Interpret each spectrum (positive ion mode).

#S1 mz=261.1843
261.1846 [100] C17H25O2+ (precursor)
119.0857 [69] C9H11+
161.1326 [67] C12H17+
147.1168 [31] C11H15+
133.1011 [30] C10H13+
201.1638 [26] C15H21+ (C2H4O2 lost)
101.0598 [25] C5H9O2+
95.0856 [23] C7H11+
145.1013 [22] C11H13+
243.1740 [19] C17H23O+ (H2O lost)
105.0700 [19] C8H9+
225.1639 [18] C17H21+ (2 H2O lost)
81.0701 [17] C6H9+
169.1014 [16]
107.0858 [16] C8H11+
121.1014 [15] C9H13+
93.0698 [10] C7H9+
109.1012 [9] C8H13+
Interpretation: Composition C17H25O2+; not identified further. Estimated probability 1.00. RT = 306 s

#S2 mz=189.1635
189.1637 [100] C14H21+ (precursor)
95.0855 [26] C7H11+ (C7H10 lost)
133.1011 [24] C10H13+ (C4H8 lost)
107.0855 [22] C8H11+ (C6H10 lost)
81.0701 [14] C6H9+
147.1167 [13] C11H15+ (C3H6 lost)
119.0855 [12] C9H11+ (C5H10 lost)
93.0700 [11] C7H9+ (C7H12 lost)
161.1326 [9] C12H17+ (C2H4 lost)
105.0699 [9] C8H9+ (C6H12 lost)
109.1014 [6] C8H13+ (C6H8 lost)
91.0541 [6] C7H7+ (C7H14 lost)
121.1010 [6] C9H13+ (C5H8 lost)
79.0544 [4] C6H7+
67.0544 [3] C5H7+
149.0233 [3]
171.1166 [2]
145.1010 [1] C11H13+ (C3H8 lost)
Interpretation: Composition C14H21+; not identified further. Estimated probability 1.00. RT = 306 s

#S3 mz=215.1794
215.1795 [100] C16H23+ (precursor)
159.1169 [16] C12H15+ (C4H8 lost)
133.1010 [16] C10H13+ (C6H10 lost)
145.1011 [13] C11H13+ (C5H10 lost)
119.0854 [11] C9H11+ (C7H12 lost)
121.1011 [10] C9H13+ (C7H10 lost)
105.0698 [10] C8H9+
173.1325 [9] C13H17+ (C3H6 lost)
107.0854 [9] C8H11+
95.0854 [7] C7H11+
81.0699 [6] C6H9+
93.0699 [5] C7H9+
131.0852 [5] C10H11+ (C6H12 lost)
187.1477 [5] C14H19+ (C2H4 lost)
147.1168 [4] C11H15+ (C5H8 lost)
109.1009 [4] C8H13+
135.1167 [3] C10H15+ (C6H8 lost)
91.0542 [2] C7H7+
Interpretation: Composition C16H23+; not identified further. Estimated probability 1.00. RT = 307 s

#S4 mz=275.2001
275.2002 [100] C18H27O2+ (precursor)
135.1167 [30] C10H15+
133.1012 [28] C10H13+
95.0855 [24] C7H11+
161.1325 [22] C12H17+
147.1167 [22] C11H15+
121.1011 [18] C9H13+
257.1898 [18] C18H25O+ (H2O lost)
175.1479 [17] C13H19+
119.0854 [17] C9H11+
107.0855 [15] C8H11+
239.1793 [15] C18H23+ (2 H2O lost)
93.0699 [14] C7H9+
81.0700 [13] C6H9+
179.1067 [13] C11H15O2+ (C7H12 lost)
105.0698 [13] C8H9+
215.1796 [12] C16H23+ (C2H4O2 lost)
109.1011 [11] C8H13+
Interpretation: Composition C18H27O2+; not identified further. Estimated probability 1.00. RT = 307 s

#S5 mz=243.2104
243.2106 [100] C18H27+ (precursor)
95.0855 [15] C7H11+
147.1167 [15] C11H15+ (C7H12 lost)
135.1168 [14] C10H15+
187.1482 [12] C14H19+ (C4H8 lost)
81.0700 [12] C6H9+
161.1326 [11] C12H17+ (C6H10 lost)
149.1325 [10] C11H17+ (C7H10 lost)
133.1012 [9] C10H13+
107.0854 [9] C8H11+
121.1012 [7] C9H13+
109.1011 [7] C8H13+
173.1326 [6] C13H17+ (C5H10 lost)
105.0699 [6] C8H9+
119.0856 [6] C9H11+
159.1170 [5] C12H15+ (C6H12 lost)
93.0699 [5] C7H9+
201.1639 [5] C15H21+ (C3H6 lost)
Interpretation: Composition C18H27+; not identified further. Estimated probability 1.00. RT = 308 s

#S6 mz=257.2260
257.2262 [100] C19H29+ (precursor)
147.1167 [27] C11H15+
161.1324 [26] C12H17+ (C7H12 lost)
175.1481 [23] C13H19+ (C6H10 lost)
95.0855 [22] C7H11+
135.1167 [18] C10H15+
149.1326 [17] C11H17+
121.1013 [14] C9H13+
109.1011 [12] C8H13+
81.0699 [10] C6H9+
239.1794 [8]
201.1636 [7] C15H21+ (C4H8 lost)
133.1011 [7] C10H13+
107.0856 [6] C8H11+
93.0699 [6] C7H9+
105.0697 [5] C8H9+
140.0679 [5]
163.1480 [4] C12H19+ (C7H10 lost)
Interpretation: Composition C19H29+; not identified further. Likely class: Steroids and steroid derivatives. Estimated probability 1.00. RT = 308 s.
Candidates, with the chance of each: Androstane-3,17-diol, CC12CCC3C(CCC4CC(O)CCC43C)C1CCC2O as [M+H-2H2O]+: 0.17; CC12CCCC1C1CC=C3CC(O)CCC3(C)C1CC2 as [M+H-H2O]+: 0.09; CC12CCCC=C1CCC1C2CCC2(C)C(O)CCC12 as [M+H-H2O]+: 0.09; none of these: 0.65

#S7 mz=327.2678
215.1795 [100] C16H23+
327.2680 [92] C23H35O+ (precursor)
309.2573 [35] C23H33+ (H2O lost)
161.1326 [17] C12H17+
147.1169 [15] C11H15+
201.1637 [15] C15H21+
149.1325 [15] C11H17+
107.0855 [14] C8H11+
213.1637 [10] C16H21+
145.1012 [9] C11H13+
216.1827 [9]
121.1011 [9] C9H13+
159.1168 [8] C12H15+
119.0856 [8] C9H11+
199.1484 [7] C15H19+
95.0856 [7] C7H11+
93.0700 [6] C7H9+
163.1481 [6] C12H19+
Interpretation: Composition C23H35O+; not identified further. Likely class: Steroids and steroid derivatives. Estimated probability 1.00. RT = 308 s.
Candidates for C23H34O [M+H]+, with the chance of each: C=C1C=CCC23CCC4C(CCC5CC(O)CCC54C)C2CCC13: 0.07; C#CC(C)C1CCC2C3CC=C4CC(O)CCC4(C)C3CCC12C: 0.06; CC1CC(O)CC2CCC3=C4CCC5CCCCC5C4=CCC3C12: 0.03; none of these: 0.84

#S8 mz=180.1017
180.1018 [100] C10H14NO2+ (precursor)
138.0912 [15] C8H12NO+ (C2H2O lost)
120.0807 [14] C8H10N+ (C2H4O2 lost)
121.0887 [9] C8H11N+•
162.0913 [7] C10H12NO+ (H2O lost)
136.1120 [4] C9H14N+ (CO2 lost)
110.0964 [3] C7H12N+ (C3H2O2 lost)
134.0963 [2] C9H12N+ (CH2O2 lost)
107.0729 [1]
116.9719 [1]
56.9653 [1]
139.0945 [1]
156.9692 [1]
135.1051 [1]
108.0810 [1]
Interpretation: Composition C10H14NO2+; not identified further. Estimated probability 0.99. RT = 309 s

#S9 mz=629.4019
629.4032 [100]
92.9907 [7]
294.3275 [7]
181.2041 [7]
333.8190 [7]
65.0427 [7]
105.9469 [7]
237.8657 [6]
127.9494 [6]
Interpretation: Unassigned. RT = 310 s

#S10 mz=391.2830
373.2734 [100] C24H37O3+ (H2O lost)
355.2626 [79] C24H35O2+ (2 H2O lost)
159.1167 [62] C12H15+
133.1007 [32] C10H13+
105.0699 [24] C8H9+
173.1325 [23] C13H17+
81.0700 [21] C6H9+
374.2761 [19]
213.1640 [16] C16H21+
145.1010 [16] C11H13+
131.0857 [15] C10H11+
161.1319 [14] C12H17+
95.0856 [9] C7H11+
177.1276 [9] C12H17O+
199.1478 [8] C15H19+
147.1168 [8] C11H15+
175.1479 [8] C13H19+
356.2659 [8]
Interpretation: Composition C24H39O4+; not identified further. Likely class: Steroids and steroid derivatives. Estimated probability 1.00. RT = 312 s

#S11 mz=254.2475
254.2472 [100] C16H32NO+ (precursor)
100.0755 [24] C5H10NO+
209.1181 [6]
109.1017 [5] C8H13+
86.0599 [4] C4H8NO+
73.9886 [4]
145.1016 [4]
195.0821 [4]
Interpretation: Composition C16H32NO+; not identified further. Estimated probability 0.96. RT = 312 s

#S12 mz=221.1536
161.1324 [100] C12H17+ (C2H4O2 lost)
221.1532 [65] C14H21O2+ (precursor)
156.9696 [52]
107.0856 [40] C8H11+
203.1432 [29] C14H19O+ (H2O lost)
159.1170 [23] C12H15+ (C2H6O2 lost)
119.0854 [23] C9H11+
175.1481 [21] C13H19+ (CH2O2 lost)
93.0700 [18] C7H9+
165.0911 [18] C10H13O2+ (C4H8 lost)
138.9586 [17]
105.0700 [17] C8H9+
185.1329 [13] C14H17+ (2 H2O lost)
81.0700 [9] C6H9+
90.9766 [9]
113.9637 [8]
133.1011 [8] C10H13+ (C4H8O2 lost)
121.1012 [6] C9H13+
Interpretation: C14H21O2+; most likely C14H20O2 as [M+H]+. No structure assigned. Estimated probability 0.90. RT = 313 s.
Candidates for C14H20O2 [M+H]+, with the chance of each: C=C1CCCC2(C)CC3OC(=O)CC3CC12: 0.10; none of these: 0.90

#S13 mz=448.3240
75.0266 [100] C3H7S+
430.3139 [54] C27H44NOS+ (H2O lost)
92.0528 [36] C3H10NS+
448.3245 [21] C27H46NO2S+ (precursor)
339.2681 [11] C24H35O+
161.1329 [11] C12H17+
431.3171 [11]
321.2584 [10] C24H33+
174.0947 [9] C8H16NOS+
81.0700 [9] C6H9+
201.1641 [8] C15H21+
215.1798 [8] C16H23+
175.1480 [7] C13H19+
133.1012 [7] C10H13+
147.1171 [7] C11H15+
159.1170 [6] C12H15+
135.1167 [6] C10H15+
107.0855 [6] C8H11+
Interpretation: Level 3: related to the [M+H-H2O]+ ion of Met-CDCA, CSCCC(NC(=O)CCC(C)C1CCC2C3C(O)CC4CC(O)CCC4(C)C3CCC12C)C(=O)O, with -C2H2O2 (-58.0055 Da). Ion formula C27H46NO2S+. Treat the relationship as a lead only. RT = 318 s

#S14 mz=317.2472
149.1324 [100] C11H17+
317.2467 [80] C21H33O2+ (precursor)
107.0853 [42] C8H11+
95.0855 [39] C7H11+
121.1009 [36] C9H13+
93.0698 [32] C7H9+
257.2263 [28] C19H29+ (C2H4O2 lost)
81.0702 [27] C6H9+
135.1168 [25] C10H15+
109.1010 [21] C8H13+
177.1632 [21] C13H21+
163.1483 [19] C12H19+
133.1013 [18] C10H13+
123.1169 [17] C9H15+
161.1326 [17] C12H17+
119.0855 [16] C9H11+
147.1167 [15] C11H15+
173.1327 [13] C13H17+
Interpretation: Composition C21H33O2+; not identified further. Estimated probability 1.00. RT = 319 s

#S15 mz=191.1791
191.1794 [100] C14H23+ (precursor)
121.1011 [64] C9H13+ (C5H10 lost)
135.1167 [49] C10H15+ (C4H8 lost)
95.0854 [49] C7H11+ (C7H12 lost)
107.0855 [32] C8H11+ (C6H12 lost)
109.1012 [24] C8H13+ (C6H10 lost)
93.0699 [19] C7H9+ (C7H14 lost)
81.0700 [15] C6H9+
149.1326 [14] C11H17+ (C3H6 lost)
69.0703 [10] C5H9+
83.0857 [9] C6H11+
173.1328 [5]
145.1014 [4]
97.1013 [4] C7H13+ (C7H10 lost)
55.0547 [4] C4H7+
136.1208 [3]
105.0695 [3] C8H9+ (C6H14 lost)
133.1014 [3] C10H13+ (C4H10 lost)
Interpretation: Composition C14H23+; not identified further. Estimated probability 1.00. RT = 325 s

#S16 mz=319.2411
319.2421 [100] C24H31+ (precursor)
95.0855 [14] C7H11+
209.1326 [9] C16H17+
263.1794 [9] C20H23+ (C4H8 lost)
211.1482 [8] C16H19+
81.0700 [6] C6H9+
171.1169 [6] C13H15+
225.1637 [5] C17H21+ (C7H10 lost)
119.0858 [5] C9H11+
109.8813 [4]
237.1627 [4]
277.0730 [4]
97.9696 [3]
66.0568 [3]
Interpretation: Composition C24H31+; not identified further. Estimated probability 0.90. RT = 326 s

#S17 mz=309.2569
309.2570 [100] C23H33+ (precursor)
145.1011 [52] C11H13+
149.1324 [21] C11H17+
215.1792 [12] C16H23+ (C7H10 lost)
201.1635 [10] C15H21+
147.1167 [8] C11H15+
199.1480 [8] C15H19+
213.1636 [8] C16H21+ (C7H12 lost)
227.1795 [7] C17H23+ (C6H10 lost)
161.1325 [7] C12H17+
107.0855 [7] C8H11+
81.0699 [6] C6H9+
159.1170 [6] C12H15+
95.0854 [5] C7H11+
121.1010 [4] C9H13+
109.1010 [4] C8H13+
93.0698 [4] C7H9+
119.0853 [4] C9H11+
Interpretation: Composition C23H33+; not identified further. Possibly formed in the source. Estimated probability 0.98. RT = 326 s

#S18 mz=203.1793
203.1795 [100] C15H23+ (precursor)
95.0855 [41] C7H11+
119.0855 [40] C9H11+ (C6H12 lost)
147.1169 [39] C11H15+ (C4H8 lost)
133.1013 [32] C10H13+ (C5H10 lost)
105.0701 [26] C8H9+ (C7H14 lost)
161.1323 [25] C12H17+ (C3H6 lost)
109.1011 [22] C8H13+ (C7H10 lost)
107.0855 [20] C8H11+ (C7H12 lost)
121.1013 [14] C9H13+ (C6H10 lost)
81.0699 [8] C6H9+
93.0698 [6] C7H9+
123.1173 [6] C9H15+ (C6H8 lost)
111.9679 [5]
160.1237 [5] C12H16+•
175.1485 [5] C13H19+ (C2H4 lost)
180.9516 [4]
118.1272 [3]
Interpretation: Composition C15H23+; not identified further. Estimated probability 1.00. RT = 326 s

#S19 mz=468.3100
104.1069 [100] C5H14NO+
184.0732 [96] C5H15NO4P+
86.0965 [19] C5H12N+
468.3082 [6] C22H47NO7P+ (precursor)
450.2976 [4] C22H45NO6P+ (H2O lost)
60.0813 [4] C3H10N+
321.2993 [4]
445.0663 [3]
Interpretation: C22H47NO7P, seen as [M]+: LPC 14:0. The spectrum gives chain length, not branching or attachment site. (lysophosphatidylcholine). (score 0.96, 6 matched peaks). RT = 338 s

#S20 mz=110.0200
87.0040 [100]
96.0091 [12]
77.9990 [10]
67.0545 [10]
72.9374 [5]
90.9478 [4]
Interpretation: No annotation. RT = 342 s

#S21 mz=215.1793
215.1794 [100] C16H23+ (precursor)
159.1168 [16] C12H15+ (C4H8 lost)
133.1011 [14] C10H13+ (C6H10 lost)
119.0854 [11] C9H11+ (C7H12 lost)
145.1010 [10] C11H13+ (C5H10 lost)
105.0699 [10] C8H9+
95.0855 [10] C7H11+
107.0854 [9] C8H11+
121.1011 [9] C9H13+ (C7H10 lost)
173.1323 [8] C13H17+ (C3H6 lost)
109.1011 [5] C8H13+
131.0854 [5] C10H11+ (C6H12 lost)
147.1165 [4] C11H15+ (C5H8 lost)
81.0700 [4] C6H9+
93.0699 [4] C7H9+
187.1478 [3] C14H19+ (C2H4 lost)
67.0546 [2] C5H7+
135.1168 [2] C10H15+ (C6H8 lost)
Interpretation: Composition C16H23+; not identified further. Estimated probability 1.00. RT = 344 s

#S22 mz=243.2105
243.2105 [100] C18H27+ (precursor)
187.1479 [15] C14H19+ (C4H8 lost)
147.1167 [14] C11H15+ (C7H12 lost)
95.0854 [14] C7H11+
135.1167 [13] C10H15+
149.1324 [11] C11H17+ (C7H10 lost)
81.0700 [10] C6H9+
109.1011 [9] C8H13+
133.1011 [9] C10H13+
121.1012 [9] C9H13+
161.1323 [8] C12H17+ (C6H10 lost)
107.0854 [8] C8H11+
173.1325 [7] C13H17+ (C5H10 lost)
93.0698 [7] C7H9+
159.1167 [7] C12H15+ (C6H12 lost)
201.1636 [6] C15H21+ (C3H6 lost)
105.0698 [6] C8H9+
225.1634 [5]
Interpretation: Composition C18H27+; not identified further. Estimated probability 1.00. RT = 344 s

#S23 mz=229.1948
229.1950 [100] C17H25+ (precursor)
173.1325 [11] C13H17+ (C4H8 lost)
159.1168 [11] C12H15+ (C5H10 lost)
135.1166 [10] C10H15+ (C7H10 lost)
133.1012 [9] C10H13+ (C7H12 lost)
95.0855 [9] C7H11+
147.1166 [9] C11H15+ (C6H10 lost)
119.0855 [8] C9H11+
107.0854 [8] C8H11+
121.1012 [7] C9H13+
81.0699 [7] C6H9+
105.0699 [6] C8H9+
187.1478 [6] C14H19+ (C3H6 lost)
145.1009 [6] C11H13+ (C6H12 lost)
93.0699 [5] C7H9+
211.1478 [4]
149.1325 [4] C11H17+ (C6H8 lost)
109.1015 [4] C8H13+
Interpretation: Composition C17H25+; not identified further. Estimated probability 0.99. RT = 345 s

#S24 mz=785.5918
357.2785 [100] C24H37O2+
358.2822 [13]
339.2691 [13] C24H35O+
135.1171 [7] C10H15+
215.1805 [7]
149.1328 [6] C11H17+
195.1383 [6] C12H19O2+
175.1484 [4]
321.2586 [4]
147.1176 [4]
81.0701 [3]
161.1329 [3]
189.1646 [3]
Interpretation: Composition C48H81O8+; not identified further. Likely class: Steroids and steroid derivatives. Estimated probability 1.00. RT = 346 s.
Candidates for C24H40O4 [2M+H]+, with the chance of each: Deoxycholic acid, CC(CCC(=O)O)C1CCC2C3CCC4CC(O)CCC4(C)C3CC(O)C12C: 0.30; ChenoDeoxyCholic acid, CC(CCC(=O)O)C1CCC2C3C(O)CC4CC(O)CCC4(C)C3CCC12C: 0.13; Hyodeoxycholic acid, CC(CCC(=O)O)C1CCC2C3CC(O)C4CC(O)CCC4(C)C3CCC12C: 0.05; CC(CCC(=O)O)C1CCC2C3CCC4CC(O)CCC4(C)C3C(O)CC12C: 0.04; 1beta,3alpha-Dihydroxy-5beta-cholan-24-oic Acid, CC(CCC(=O)O)C1CCC2C3CCC4CC(O)CC(O)C4(C)C3CCC12C: 0.03; none of these: 0.45

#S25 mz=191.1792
191.1793 [100] C14H23+ (precursor)
121.1011 [52] C9H13+ (C5H10 lost)
135.1167 [49] C10H15+ (C4H8 lost)
95.0854 [45] C7H11+ (C7H12 lost)
109.1011 [31] C8H13+ (C6H10 lost)
107.0855 [30] C8H11+ (C6H12 lost)
93.0699 [15] C7H9+ (C7H14 lost)
149.1323 [15] C11H17+ (C3H6 lost)
69.0702 [11] C5H9+
81.0700 [11] C6H9+
83.0855 [9] C6H11+
97.1011 [7] C7H13+ (C7H10 lost)
96.0888 [3]
105.0698 [2] C8H9+ (C6H14 lost)
122.1043 [2]
123.1169 [2] C9H15+ (C5H8 lost)
79.0541 [2]
57.0703 [2]
Interpretation: Composition C14H23+; not identified further. Estimated probability 1.00. RT = 348 s

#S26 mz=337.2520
337.2528 [100] C24H33O+ (precursor)
319.2418 [19] C24H31+ (H2O lost)
213.1636 [15] C16H21+
223.1491 [9] C17H19+
211.1484 [9] C16H19+
121.1014 [8] C9H13+
159.1169 [8] C12H15+
267.2098 [8] C20H27+ (C4H6O lost)
107.0854 [7] C8H11+
241.1589 [7] C17H21O+ (C7H12 lost)
225.1642 [7] C17H21+
320.2454 [6]
157.1014 [6] C12H13+
279.2106 [6] C21H27+ (C3H6O lost)
81.0701 [3] C6H9+
263.1801 [3] C20H23+ (C4H10O lost)
229.1594 [3] C16H21O+
131.0854 [3] C10H11+
Interpretation: Composition C24H33O+; not identified further. Estimated probability 0.99. RT = 348 s

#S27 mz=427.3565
219.1743 [100] C15H23O+
119.0855 [60] C9H11+
201.1638 [44] C15H21+
161.1324 [43] C12H17+
189.1641 [36] C14H21+
95.0854 [32] C7H11+
159.1168 [31] C12H15+
109.1011 [30] C8H13+
121.1012 [27] C9H13+
107.0852 [26] C8H11+
133.1012 [25] C10H13+
81.0702 [24] C6H9+
191.1792 [21] C14H23+
173.1323 [21] C13H17+
145.1010 [21] C11H13+
149.1324 [21] C11H17+
147.1168 [20] C11H15+
175.1480 [20] C13H19+
Interpretation: Composition C29H47O2+; not identified further. Likely class: Prenol lipids. Estimated probability 1.00. RT = 352 s

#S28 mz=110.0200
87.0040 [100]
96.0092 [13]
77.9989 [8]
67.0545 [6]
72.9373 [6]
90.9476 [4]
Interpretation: No confident match or formula. RT = 353 s

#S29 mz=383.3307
383.3311 [100] C27H43O+ (precursor)
145.1013 [25] C11H13+
81.0700 [13] C6H9+
159.1169 [12] C12H15+
255.2108 [11] C19H27+
147.1165 [11] C11H15+
95.0855 [9] C7H11+
213.1630 [7] C16H21+
241.1953 [7] C18H25+
93.0699 [7] C7H9+
199.1483 [7] C15H19+
171.1169 [6] C13H15+
80.9480 [6]
109.1007 [6] C8H13+
107.0860 [5] C8H11+
82.9544 [5]
69.0701 [5] C5H9+
117.0232 [5]
Interpretation: Composition C27H43O+; not identified further. Likely class: Steroids and steroid derivatives. Estimated probability 1.00. RT = 360 s.
Candidates, with the chance of each: cholest-5-ene-3beta,7alpha,26-triol, CC(CO)CCCC(C)C1CCC2C3C(O)C=C4CC(O)CCC4(C)C3CCC12C as [M+H-2H2O]+: 0.22; 7-dehydrodesmosterol, CC(C)=CCCC(C)C1CCC2C3=CC=C4CC(O)CCC4(C)C3CCC21C as [M+H]+: 0.17; CC(C)=CCCC(C)C1CCC2C3=CC=C4CCCC(O)C4(C)C3CCC21C as [M+H]+: 0.06; CC(O)(CCCCCCO)C1CCC2C3CC=C4CC(O)CCC4(C)C3CCC21C as [M+H-2H2O]+: 0.05; 16alpha,27-dihydroxycholesterol, CC(CO)CCCC(C)C1C(O)CC2C3CC=C4CC(O)CCC4(C)C3CCC21C as [M+H-2H2O]+: 0.04; none of these: 0.46

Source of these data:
Sample origin: Rattus norvegicus
Instrument: Q Exactive
Sample metadata: method: C18 reverse phase, positive mode, Q Exactive; setting: site MI; extract: 50% MeOH; material: cecum
Dataset: CMI - SEED - Cecum Metabolomics
